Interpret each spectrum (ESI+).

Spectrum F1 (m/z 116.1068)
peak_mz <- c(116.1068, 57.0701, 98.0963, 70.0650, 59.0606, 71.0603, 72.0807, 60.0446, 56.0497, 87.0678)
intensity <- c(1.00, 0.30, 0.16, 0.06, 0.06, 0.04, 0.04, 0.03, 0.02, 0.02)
annotation <- c("C6H14NO+ (precursor)", "C4H9+ (C2H5NO lost)", "C6H12N+ (H2O lost)", "C4H8N+ (C2H6O lost)", NA, NA, "C4H10N+ (C2H4O lost)", "C2H6NO+ (C4H8 lost)", "C3H6N+ (C3H8O lost)", NA)
Call: Composition C6H14NO+; not identified further. (p = 1.00). RT 10.7 min.

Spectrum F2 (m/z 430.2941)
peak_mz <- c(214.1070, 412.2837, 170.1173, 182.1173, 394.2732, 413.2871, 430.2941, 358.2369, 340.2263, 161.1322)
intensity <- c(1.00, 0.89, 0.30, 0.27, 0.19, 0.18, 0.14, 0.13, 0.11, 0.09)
annotation <- c("C10H16NO4+", "C26H38NO3+ (H2O lost)", "C9H16NO2+ from *c1c(O)c(C(C)CC)n(C)c1O", "C10H16NO2+", "C26H36NO2+ (2 H2O lost)", NA, "C26H40NO4+ (precursor)", "C22H32NO3+ from *C1C=CC2CC(C)CC(C)C2C1C(=O)c1c(O)c(C(C)CC)n(C)c1O", "C22H30NO2+ (C4H10O2 lost)", "C12H17+")
Call: [M+H]+ of C26H39NO4; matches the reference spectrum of CCC(C)c1c(O)c(C(=O)C2C3C(C)CC(C)CC3C=CC2C2(C)OC2C)c(O)n1C. RT 10.7 min.

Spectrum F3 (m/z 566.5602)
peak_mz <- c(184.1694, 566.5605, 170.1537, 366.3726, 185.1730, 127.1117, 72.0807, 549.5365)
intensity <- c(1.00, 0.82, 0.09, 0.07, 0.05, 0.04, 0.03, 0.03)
annotation <- c("C11H22NO+", "C35H72N3O2+ (precursor)", "C10H20NO+", "C24H48NO+", NA, "C8H15O+", NA, NA)
Call: Likely formula C35H71N3O2 ([M+H]+, ion C35H72N3O2+). Likely class: Fatty Acyls. (p = 0.88). RT 10.7 min.
Chance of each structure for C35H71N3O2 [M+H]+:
- CCCCCCCCCCCCCCCCCCCC(=O)NCCCCNCCCNC(=O)CCCCCCC (in silico) 14%
- not listed 86%

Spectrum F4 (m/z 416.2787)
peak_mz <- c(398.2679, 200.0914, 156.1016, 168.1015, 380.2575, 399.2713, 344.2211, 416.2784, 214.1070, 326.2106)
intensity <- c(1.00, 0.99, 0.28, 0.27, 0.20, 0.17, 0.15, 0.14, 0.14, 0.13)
annotation <- c("C25H36NO3+ (H2O lost)", "C9H14NO4+", "C8H14NO2+", "C9H14NO2+", "C25H34NO2+ (2 H2O lost)", NA, "C21H30NO3+ (C4H8O lost)", "C25H38NO4+ (precursor)", "C10H16NO4+", "C21H28NO2+ (C4H10O2 lost)")
Call: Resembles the [M+H]+ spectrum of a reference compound (CCC(C)c1c(O)c(C(=O)C2C3C(C)CC(C)CC3C=CC2C2(C)OC2C)c(O)n1C, m/z 430.2952); the precursor differs by -CH2. So [M+H]+ of C25H37NO4. Suggests one CH2 fewer (demethylated form or lower homolog). Treat the relationship as a lead only. RT 10.7 min.

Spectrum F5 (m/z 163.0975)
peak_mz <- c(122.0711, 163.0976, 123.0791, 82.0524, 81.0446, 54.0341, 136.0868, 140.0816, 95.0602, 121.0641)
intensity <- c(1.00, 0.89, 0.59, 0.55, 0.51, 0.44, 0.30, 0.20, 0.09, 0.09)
annotation <- c("C6H8N3+ (C2H3N lost)", "C8H11N4+ (precursor)", "C6H9N3+•", NA, "C4H5N2+ (C4H6N2 lost)", "C3H4N+", "C7H10N3+ (HCN lost)", NA, "C5H7N2+ (C3H4N2 lost)", NA)
Call: Composition C8H11N4+; not identified further. (p = 1.00). RT 10.8 min.

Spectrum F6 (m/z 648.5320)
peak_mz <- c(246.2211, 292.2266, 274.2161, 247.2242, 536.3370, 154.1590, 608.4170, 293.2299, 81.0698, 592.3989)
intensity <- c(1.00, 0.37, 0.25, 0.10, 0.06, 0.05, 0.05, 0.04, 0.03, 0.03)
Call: Not annotated. RT 10.8 min.

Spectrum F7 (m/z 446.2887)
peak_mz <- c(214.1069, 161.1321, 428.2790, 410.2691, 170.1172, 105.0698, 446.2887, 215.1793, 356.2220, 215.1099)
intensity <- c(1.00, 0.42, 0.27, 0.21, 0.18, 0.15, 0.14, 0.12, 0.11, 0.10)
annotation <- c("C10H16NO4+", "C12H17+", "C26H38NO4+ (H2O lost)", "C26H36NO3+ (2 H2O lost)", "C9H16NO2+", "C8H9+", "C26H40NO5+ (precursor)", "C16H23+", "C22H30NO3+ (C4H10O2 lost)", NA)
Call: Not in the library, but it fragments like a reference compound (CCC(C)c1c(O)c(C(=O)C2C3C(C)CC(C)CC3C=CC2C2(C)OC2C)c(O)n1C) offset by +15.9949 = +O. So [M+H]+ of C26H39NO5. The formula is firmer than the structure. RT 10.8 min.

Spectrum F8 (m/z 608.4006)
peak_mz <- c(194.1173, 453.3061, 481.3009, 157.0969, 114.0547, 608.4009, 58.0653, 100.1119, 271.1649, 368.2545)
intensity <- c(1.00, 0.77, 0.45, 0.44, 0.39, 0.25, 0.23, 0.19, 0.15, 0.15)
annotation <- c("C11H16NO2+", "C23H41N4O5+", "C24H41N4O6+", "C7H13N2O2+", "C5H8NO2+", "C31H54N5O7+ (precursor)", "C3H8N+", "C6H14N+", "C13H23N2O4+", "C19H34N3O4+")
Call: Likely formula C31H53N5O7 ([M+H]+, ion C31H54N5O7+). Likely class: Peptidomimetics. (p = 1.00). RT 10.8 min.
Chance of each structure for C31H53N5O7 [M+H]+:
- CCC(C)C1NC(=O)C2CCCN2C(=O)C(C(C)CC)OC(=O)CCNC(=O)C(C)N(C)C(=O)C(C(C)CC)N(C)C1=O 7%
- CCC(C)C1N=C(O)C2CCCN2C(=O)C(CC(C)C)OC(=O)CCN=C(O)C(C)N(C)C(=O)C(C(C)CC)N(C)C1=O 6%
- not listed 87%

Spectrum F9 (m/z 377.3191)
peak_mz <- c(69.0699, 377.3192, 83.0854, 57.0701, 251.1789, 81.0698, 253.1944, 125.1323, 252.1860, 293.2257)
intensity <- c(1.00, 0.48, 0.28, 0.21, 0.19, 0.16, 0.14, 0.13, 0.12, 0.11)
annotation <- c("C5H9+", "C28H41+ (precursor)", "C6H11+", "C4H9+", "C19H23+", "C6H9+", "C19H25+", "C9H17+", "C19H24+•", "C22H29+ (C6H12 lost)")
Call: Composition C28H41+; not identified further. Likely class: Steroids and steroid derivatives. (p = 1.00). RT 10.8 min.

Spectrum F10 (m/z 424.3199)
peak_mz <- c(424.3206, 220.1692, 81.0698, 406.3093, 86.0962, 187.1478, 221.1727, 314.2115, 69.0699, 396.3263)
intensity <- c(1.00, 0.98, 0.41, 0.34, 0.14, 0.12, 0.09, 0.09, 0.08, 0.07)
annotation <- c("C28H42NO2+ (precursor)", "C14H22NO+", "C6H9+", "C28H40NO+ (H2O lost)", "C5H12N+", "C14H19+", NA, "C20H28NO2+", "C5H9+", "C27H42NO+ (CO lost)")
Call: Composition C28H42NO2+; not identified further. (p = 0.93). RT 10.8 min.

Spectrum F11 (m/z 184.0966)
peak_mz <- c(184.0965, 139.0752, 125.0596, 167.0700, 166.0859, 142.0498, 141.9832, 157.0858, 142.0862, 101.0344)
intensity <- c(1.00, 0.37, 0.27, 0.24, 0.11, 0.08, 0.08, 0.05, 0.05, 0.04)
annotation <- c("C9H14NO3+ (precursor)", "C8H11O2+ (CH3NO lost)", "C7H9O2+ (C2H5NO lost)", "C9H11O3+ (NH3 lost)", "C9H12NO2+ (H2O lost)", "C6H8NO3+ (C3H6 lost)", NA, "C8H13O3+ (HCN lost)", "C7H12NO2+ (C2H2O lost)", NA)
Call: Composition C9H14NO3+; not identified further. (p = 0.99). RT 10.9 min.
Chance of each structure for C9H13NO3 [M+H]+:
- 3-Aipta, CC(=O)C1=C(O)C(C(C)C)NC1=O 10%
- not listed 90%

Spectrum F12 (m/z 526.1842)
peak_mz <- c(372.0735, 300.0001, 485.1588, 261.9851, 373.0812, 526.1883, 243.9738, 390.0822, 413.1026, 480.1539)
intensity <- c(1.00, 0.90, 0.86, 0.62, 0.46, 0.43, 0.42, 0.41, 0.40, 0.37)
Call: No confident match or formula. RT 10.9 min.

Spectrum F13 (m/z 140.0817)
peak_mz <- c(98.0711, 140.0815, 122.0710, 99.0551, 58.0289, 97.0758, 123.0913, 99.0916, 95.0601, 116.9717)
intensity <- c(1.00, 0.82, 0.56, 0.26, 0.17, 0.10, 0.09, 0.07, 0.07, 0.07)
annotation <- c("C4H8N3+ (C2H2O lost)", "C6H10N3O+ (precursor)", "C6H8N3+ (H2O lost)", "C4H7N2O+ (C2H3N lost)", "C2H4NO+ (C4H6N2 lost)", "C5H9N2+ (HNCO lost)", NA, NA, "C5H7N2+ (CH3NO lost)", NA)
Call: Composition C6H10N3O+; not identified further. (p = 0.99). RT 10.9 min.

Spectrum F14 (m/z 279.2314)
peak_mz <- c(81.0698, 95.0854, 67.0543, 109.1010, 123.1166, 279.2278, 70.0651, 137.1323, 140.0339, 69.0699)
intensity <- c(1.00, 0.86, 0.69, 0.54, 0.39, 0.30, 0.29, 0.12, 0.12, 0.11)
annotation <- c("C6H9+", "C7H11+", "C5H7+", "C8H13+", "C9H15+", NA, NA, "C10H17+", NA, "C5H9+")
Call: FA 18:3, C18H30O2, [M+H]+ (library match). (fatty acid). RT 10.9 min.

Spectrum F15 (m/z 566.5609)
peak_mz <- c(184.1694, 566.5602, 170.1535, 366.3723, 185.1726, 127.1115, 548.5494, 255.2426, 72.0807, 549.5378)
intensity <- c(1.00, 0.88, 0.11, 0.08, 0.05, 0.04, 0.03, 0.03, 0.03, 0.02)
annotation <- c("C11H22NO+", "C35H72N3O2+ (precursor)", "C10H20NO+", "C24H48NO+", NA, "C8H15O+", NA, NA, NA, NA)
Call: Likely formula C35H71N3O2 ([M+H]+, ion C35H72N3O2+). Likely class: Fatty Acyls. (p = 0.88). RT 10.9 min.
Chance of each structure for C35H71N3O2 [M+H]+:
- CCCCCCCCCCCCCCCCCCCC(=O)NCCCCNCCCNC(=O)CCCCCCC (in silico) 14%
- not listed 86%

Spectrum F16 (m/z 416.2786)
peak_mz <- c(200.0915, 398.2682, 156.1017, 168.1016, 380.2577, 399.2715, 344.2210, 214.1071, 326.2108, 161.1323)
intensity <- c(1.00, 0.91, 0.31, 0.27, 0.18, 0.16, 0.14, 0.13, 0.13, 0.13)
annotation <- c("C9H14NO4+", "C25H36NO3+ (H2O lost)", "C8H14NO2+", "C9H14NO2+", "C25H34NO2+ (2 H2O lost)", NA, "C21H30NO3+ (C4H8O lost)", "C10H16NO4+", "C21H28NO2+ (C4H10O2 lost)", "C12H17+")
Call: Level 3: related to the [M+H]+ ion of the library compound, CCC(C)c1c(O)c(C(=O)C2C3C(C)CC(C)CC3C=CC2C2(C)OC2C)c(O)n1C, with -CH2 (-14.0157 Da). Ion C25H38NO4+, neutral C25H37NO4. Reads as one CH2 fewer (demethylated form or lower homolog). The scaffold is a hypothesis. RT 10.9 min.

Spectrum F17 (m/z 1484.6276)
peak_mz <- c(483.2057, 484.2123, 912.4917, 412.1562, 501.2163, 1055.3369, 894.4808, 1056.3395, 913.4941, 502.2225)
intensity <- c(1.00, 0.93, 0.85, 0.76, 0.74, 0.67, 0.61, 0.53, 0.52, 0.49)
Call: No annotation. RT 10.9 min.

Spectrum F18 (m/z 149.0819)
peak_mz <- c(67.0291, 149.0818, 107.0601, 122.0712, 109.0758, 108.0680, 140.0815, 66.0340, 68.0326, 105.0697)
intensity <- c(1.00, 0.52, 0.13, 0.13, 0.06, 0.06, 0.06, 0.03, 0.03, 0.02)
annotation <- c("C3H3N2+ (C4H6N2 lost)", "C7H9N4+ (precursor)", "C6H7N2+ (CH2N2 lost)", "C6H8N3+ (HCN lost)", "C6H9N2+ (CN2 lost)", NA, NA, NA, NA, NA)
Call: Composition C7H9N4+; not identified further. (p = 1.00). RT 10.9 min.

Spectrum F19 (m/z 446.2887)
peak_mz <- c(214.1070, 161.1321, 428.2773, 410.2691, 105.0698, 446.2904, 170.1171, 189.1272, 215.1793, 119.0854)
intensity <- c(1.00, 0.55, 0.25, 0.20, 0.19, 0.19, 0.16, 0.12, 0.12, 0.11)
annotation <- c("C10H16NO4+", "C12H17+", "C26H38NO4+ (H2O lost)", "C26H36NO3+ (2 H2O lost)", "C8H9+", "C26H40NO5+ (precursor)", "C9H16NO2+", "C13H17O+", "C16H23+", "C9H11+")
Call: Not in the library, but it fragments like a known compound (CCC(C)c1c(O)c(C(=O)C2C3C(C)CC(C)CC3C=CC2C2(C)OC2C)c(O)n1C) offset by +15.9949 = +O. So [M+H]+ of C26H39NO5. The formula is firmer than the structure. RT 11.0 min.

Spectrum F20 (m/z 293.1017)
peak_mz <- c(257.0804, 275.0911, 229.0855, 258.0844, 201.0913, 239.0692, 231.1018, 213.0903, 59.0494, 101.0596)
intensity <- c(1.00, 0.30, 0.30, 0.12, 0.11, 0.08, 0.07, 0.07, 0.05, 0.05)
annotation <- c("C15H13O4+ (2 H2O lost)", "C15H15O5+ (H2O lost)", "C14H13O3+ (CH2O2 + H2O lost)", NA, "C13H13O2+ (C2H4O4 lost)", "C15H11O3+ (3 H2O lost)", "C14H15O3+ (CH2O3 lost)", "C14H13O2+ (CH4O4 lost)", NA, NA)
Call: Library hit: Altenuene; C15H16O6; [M+H]+; C12=CC(O)C(O)CC1(C)OC(=O)c1c(O)cc(OC)cc12. Compound class: Organoheterocyclic compounds > Benzopyrans. RT 11.0 min.

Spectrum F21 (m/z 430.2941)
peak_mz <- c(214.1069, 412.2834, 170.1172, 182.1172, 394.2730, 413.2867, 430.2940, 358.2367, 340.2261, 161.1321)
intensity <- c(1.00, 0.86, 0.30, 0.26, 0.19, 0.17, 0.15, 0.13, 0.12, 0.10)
annotation <- c("C10H16NO4+", "C26H38NO3+ (H2O lost)", "C9H16NO2+ from *c1c(O)c(C(C)CC)n(C)c1O", "C10H16NO2+", "C26H36NO2+ (2 H2O lost)", NA, "C26H40NO4+ (precursor)", "C22H32NO3+ from *C1C=CC2CC(C)CC(C)C2C1C(=O)c1c(O)c(C(C)CC)n(C)c1O", "C22H30NO2+ (C4H10O2 lost)", "C12H17+")
Call: C26H39NO4, [M+H]+, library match (level 2). SMILES CCC(C)c1c(O)c(C(=O)C2C3C(C)CC(C)CC3C=CC2C2(C)OC2C)c(O)n1C. RT 11.0 min.

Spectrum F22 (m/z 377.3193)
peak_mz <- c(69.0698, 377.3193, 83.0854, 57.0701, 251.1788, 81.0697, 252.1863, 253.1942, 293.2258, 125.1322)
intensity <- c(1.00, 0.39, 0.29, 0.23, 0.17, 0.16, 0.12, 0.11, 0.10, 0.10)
annotation <- c("C5H9+", "C28H41+ (precursor)", "C6H11+", "C4H9+", "C19H23+", "C6H9+", "C19H24+•", "C19H25+", "C22H29+ (C6H12 lost)", "C9H17+")
Call: Composition C28H41+; not identified further. Likely class: Steroids and steroid derivatives. (p = 1.00). RT 11.0 min.

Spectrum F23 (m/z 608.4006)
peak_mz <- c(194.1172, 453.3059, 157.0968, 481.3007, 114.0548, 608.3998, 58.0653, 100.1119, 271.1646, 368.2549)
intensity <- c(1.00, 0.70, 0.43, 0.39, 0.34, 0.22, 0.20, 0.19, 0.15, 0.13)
annotation <- c("C11H16NO2+", "C23H41N4O5+", "C7H13N2O2+", "C24H41N4O6+", "C5H8NO2+", "C31H54N5O7+ (precursor)", "C3H8N+", "C6H14N+", "C13H23N2O4+", NA)
Call: Likely formula C31H53N5O7 ([M+H]+, ion C31H54N5O7+). Likely class: Peptidomimetics. (p = 1.00). RT 11.0 min.
Chance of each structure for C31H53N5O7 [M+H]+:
- CCC(C)C1NC(=O)C2CCCN2C(=O)C(C(C)CC)OC(=O)CCNC(=O)C(C)N(C)C(=O)C(C(C)CC)N(C)C1=O 7%
- CCC(C)C1N=C(O)C2CCCN2C(=O)C(CC(C)C)OC(=O)CCN=C(O)C(C)N(C)C(=O)C(C(C)CC)N(C)C1=O 6%
- not listed 87%

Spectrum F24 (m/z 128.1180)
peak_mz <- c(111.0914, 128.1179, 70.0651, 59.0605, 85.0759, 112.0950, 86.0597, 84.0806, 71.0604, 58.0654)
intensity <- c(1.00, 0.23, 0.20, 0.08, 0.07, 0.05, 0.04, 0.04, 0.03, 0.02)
annotation <- c("C6H11N2+ (NH3 lost)", "C6H14N3+ (precursor)", "C4H8N+ (C2H6N2 lost)", "C2H7N2+ (C4H7N lost)", "C4H9N2+ (C2H5N lost)", NA, NA, NA, NA, NA)
Call: Composition C6H14N3+; not identified further. (p = 1.00). RT 11.0 min.
Chance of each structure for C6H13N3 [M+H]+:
- (2-methyl-1,4,5,6-tetrahydropyrimidin-6-yl)methanamine, CC1=NCCC(CN)N1 12%
- 3-(3-aminopropylamino)propanenitrile, N#CCCNCCCN 6%
- not listed 82%

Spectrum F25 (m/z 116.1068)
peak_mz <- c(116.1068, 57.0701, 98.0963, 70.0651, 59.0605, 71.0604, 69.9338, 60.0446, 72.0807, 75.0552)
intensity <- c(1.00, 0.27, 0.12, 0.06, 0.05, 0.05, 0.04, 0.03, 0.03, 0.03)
annotation <- c("C6H14NO+ (precursor)", "C4H9+ (C2H5NO lost)", "C6H12N+ (H2O lost)", "C4H8N+ (C2H6O lost)", NA, NA, NA, "C2H6NO+ (C4H8 lost)", "C4H10N+ (C2H4O lost)", NA)
Call: Composition C6H14NO+; not identified further. (p = 1.00). RT 11.0 min.

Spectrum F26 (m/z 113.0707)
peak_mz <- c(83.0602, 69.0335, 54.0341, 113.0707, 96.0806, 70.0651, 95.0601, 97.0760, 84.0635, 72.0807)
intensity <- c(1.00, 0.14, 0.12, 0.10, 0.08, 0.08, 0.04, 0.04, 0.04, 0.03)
annotation <- c("C4H7N2+ (CH2O lost)", "C4H5O+ (CH4N2 lost)", "C3H4N+ (C2H5NO lost)", "C5H9N2O+ (precursor)", NA, "C4H8N+ (HNCO lost)", "C5H7N2+ (H2O lost)", NA, NA, NA)
Call: Composition C5H9N2O+; not identified further. (p = 1.00). RT 11.0 min.

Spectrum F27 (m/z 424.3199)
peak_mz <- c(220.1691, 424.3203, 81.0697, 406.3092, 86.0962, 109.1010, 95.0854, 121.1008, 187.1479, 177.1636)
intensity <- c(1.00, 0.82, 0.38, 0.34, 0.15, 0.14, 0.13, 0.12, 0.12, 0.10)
annotation <- c("C14H22NO+", "C28H42NO2+ (precursor)", "C6H9+", "C28H40NO+ (H2O lost)", "C5H12N+", "C8H13+", "C7H11+", NA, "C14H19+", "C13H21+")
Call: Composition C28H42NO2+; not identified further. (p = 0.93). RT 11.0 min.

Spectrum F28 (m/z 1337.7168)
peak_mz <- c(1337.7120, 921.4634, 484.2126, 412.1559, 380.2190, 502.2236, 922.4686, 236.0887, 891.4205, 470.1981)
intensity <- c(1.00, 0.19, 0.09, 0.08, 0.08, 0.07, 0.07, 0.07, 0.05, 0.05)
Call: No confident match or formula. RT 11.0 min.

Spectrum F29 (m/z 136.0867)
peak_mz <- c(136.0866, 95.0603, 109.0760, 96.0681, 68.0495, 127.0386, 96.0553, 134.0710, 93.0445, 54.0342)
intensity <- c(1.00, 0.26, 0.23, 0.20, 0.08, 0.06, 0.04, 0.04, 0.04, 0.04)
annotation <- c("C7H10N3+ (precursor)", "C5H7N2+ (C2H3N lost)", "C6H9N2+ (HCN lost)", NA, "C4H6N+ (C3H4N2 lost)", NA, "C4H6N3+ (C3H4 lost)", NA, "C5H5N2+ (C2H5N lost)", "C3H4N+ (C4H6N2 lost)")
Call: Composition C7H10N3+; not identified further. (p = 0.94). RT 11.0 min.

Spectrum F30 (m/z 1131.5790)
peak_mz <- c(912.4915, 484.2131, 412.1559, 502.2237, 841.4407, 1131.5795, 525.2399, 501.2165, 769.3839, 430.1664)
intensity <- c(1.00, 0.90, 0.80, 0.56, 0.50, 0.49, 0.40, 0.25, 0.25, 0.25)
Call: Unassigned. RT 11.0 min.

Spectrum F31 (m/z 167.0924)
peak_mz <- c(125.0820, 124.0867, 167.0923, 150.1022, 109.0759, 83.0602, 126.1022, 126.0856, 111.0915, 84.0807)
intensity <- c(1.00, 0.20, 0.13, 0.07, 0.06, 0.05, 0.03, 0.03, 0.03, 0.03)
annotation <- c("C5H9N4+ (C2H2O lost)", "C6H10N3+ (HNCO lost)", "C7H11N4O+ (precursor)", NA, "C6H9N2+ (CH2N2O lost)", "C4H7N2+ (C3H4N2O lost)", NA, NA, NA, NA)
Call: Composition C7H11N4O+; not identified further. Likely class: Organonitrogen compounds. (p = 0.98). RT 11.0 min.

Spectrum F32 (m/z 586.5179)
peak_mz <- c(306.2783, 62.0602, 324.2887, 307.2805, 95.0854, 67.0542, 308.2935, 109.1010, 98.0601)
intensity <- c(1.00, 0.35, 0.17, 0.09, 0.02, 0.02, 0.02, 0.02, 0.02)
annotation <- c("C20H36NO+", "C2H8NO+", "C20H38NO2+", NA, NA, NA, NA, NA, NA)
Call: Likely formula C38H67NO3 ([M+H]+, ion C38H68NO3+). Likely class: Fatty Acyls. (p = 0.92). RT 11.0 min.
Chance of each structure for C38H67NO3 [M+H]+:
- CCCCCC=CCC=CCCCCCCCC(=O)NCCOC(=O)CCCCCCCC=CCC=CCCCCC (in silico) 17%
- CCCCCC=CCC=CCCCCCCCC(=O)N(CCO)C(=O)CCCCCCCC=CCC=CCCCCC 14%
- not listed 69%

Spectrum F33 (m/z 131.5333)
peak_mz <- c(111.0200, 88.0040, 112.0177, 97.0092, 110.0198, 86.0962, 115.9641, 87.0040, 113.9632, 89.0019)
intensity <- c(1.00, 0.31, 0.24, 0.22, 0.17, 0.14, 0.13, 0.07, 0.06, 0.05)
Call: Not annotated. RT 11.0 min.

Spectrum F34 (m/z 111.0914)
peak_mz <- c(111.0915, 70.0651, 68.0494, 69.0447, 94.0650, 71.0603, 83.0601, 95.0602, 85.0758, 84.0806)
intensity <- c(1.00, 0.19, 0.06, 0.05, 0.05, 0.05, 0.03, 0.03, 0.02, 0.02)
annotation <- c("C6H11N2+ (precursor)", "C4H8N+ (C2H3N lost)", "C4H6N+ (C2H5N lost)", "C3H5N2+ (C3H6 lost)", "C6H8N+ (NH3 lost)", "C3H7N2+ (C3H4 lost)", "C4H7N2+ (C2H4 lost)", "C5H7N2+ (CH4 lost)", "C4H9N2+ (C2H2 lost)", "C5H10N+ (HCN lost)")
Call: Composition C6H11N2+; not identified further. (p = 1.00). RT 11.1 min.

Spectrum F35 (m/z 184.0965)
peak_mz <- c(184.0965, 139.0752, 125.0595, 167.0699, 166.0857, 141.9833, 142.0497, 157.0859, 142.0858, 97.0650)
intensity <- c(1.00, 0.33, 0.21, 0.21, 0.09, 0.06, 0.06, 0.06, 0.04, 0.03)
annotation <- c("C9H14NO3+ (precursor)", "C8H11O2+ (CH3NO lost)", "C7H9O2+ (C2H5NO lost)", "C9H11O3+ (NH3 lost)", "C9H12NO2+ (H2O lost)", NA, "C6H8NO3+ (C3H6 lost)", "C8H13O3+ (HCN lost)", "C7H12NO2+ (C2H2O lost)", "C6H9O+ (C3H5NO2 lost)")
Call: Composition C9H14NO3+; not identified further. (p = 0.99). RT 11.1 min.
Chance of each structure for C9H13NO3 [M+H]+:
- 3-Aipta, CC(=O)C1=C(O)C(C(C)C)NC1=O 10%
- not listed 90%

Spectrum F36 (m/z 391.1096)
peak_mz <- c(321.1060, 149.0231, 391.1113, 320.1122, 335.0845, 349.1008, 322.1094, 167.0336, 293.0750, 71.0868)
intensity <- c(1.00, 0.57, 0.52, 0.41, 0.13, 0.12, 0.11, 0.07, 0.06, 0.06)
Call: Unassigned. RT 11.1 min.

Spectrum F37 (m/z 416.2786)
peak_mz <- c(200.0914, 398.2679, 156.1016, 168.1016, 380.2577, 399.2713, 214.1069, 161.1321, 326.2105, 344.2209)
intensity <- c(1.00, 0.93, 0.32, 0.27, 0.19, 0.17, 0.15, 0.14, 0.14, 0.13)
annotation <- c("C9H14NO4+", "C25H36NO3+ (H2O lost)", "C8H14NO2+", "C9H14NO2+", "C25H34NO2+ (2 H2O lost)", NA, "C10H16NO4+", "C12H17+", "C21H28NO2+ (C4H10O2 lost)", "C21H30NO3+ (C4H8O lost)")
Call: Level 3: related to the [M+H]+ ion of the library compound, CCC(C)c1c(O)c(C(=O)C2C3C(C)CC(C)CC3C=CC2C2(C)OC2C)c(O)n1C, with -CH2 (-14.0157 Da). So [M+H]+ of C25H37NO4. Probably one CH2 fewer (demethylated form or lower homolog); the site is not known. Treat the relationship as a lead only. RT 11.1 min.

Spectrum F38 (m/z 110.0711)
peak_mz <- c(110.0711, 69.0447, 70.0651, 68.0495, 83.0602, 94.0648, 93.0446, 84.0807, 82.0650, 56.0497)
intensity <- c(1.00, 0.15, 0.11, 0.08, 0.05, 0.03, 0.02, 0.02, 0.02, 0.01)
annotation <- c("C5H8N3+ (precursor)", "C3H5N2+ (C2H3N lost)", "C4H8N+ (CN2 lost)", "C4H6N+ (CH2N2 lost)", "C4H7N2+ (HCN lost)", NA, "C5H5N2+ (NH3 lost)", NA, NA, "C3H6N+ (C2H2N2 lost)")
Call: Composition C5H8N3+; not identified further. (p = 1.00). RT 11.1 min.

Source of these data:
Organism: Alternaria
MS platform: Q Exactive
Preparation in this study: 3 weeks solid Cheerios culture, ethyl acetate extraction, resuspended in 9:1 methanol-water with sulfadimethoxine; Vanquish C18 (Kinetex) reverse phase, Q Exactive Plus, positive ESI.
Extract: ethyl acetate
Method: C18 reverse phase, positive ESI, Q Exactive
Time: 3 weeks
Material: fungal culture extract
Dataset: Chemical and Genetic Fungal Diversity
